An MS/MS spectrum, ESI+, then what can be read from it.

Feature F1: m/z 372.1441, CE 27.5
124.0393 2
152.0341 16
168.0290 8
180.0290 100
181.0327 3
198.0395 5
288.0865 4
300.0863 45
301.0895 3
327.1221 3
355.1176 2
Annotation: Best ion formula, uncertain: C20H22NO6+.
Assigned peaks: m/z 300.0863 C16H14NO5+ loss of C4H8O | m/z 288.0865 C15H14NO5+ loss of C5H8O | m/z 198.0395 C8H8NO5+ loss of C12H14O | m/z 180.0290 C8H6NO4+ loss of C12H16O2 | m/z 168.0290 C7H6NO4+ | m/z 152.0341 C7H6NO3+

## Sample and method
Source given for the study: Scutellaria barbata
Acquired on: Q Exactive
Data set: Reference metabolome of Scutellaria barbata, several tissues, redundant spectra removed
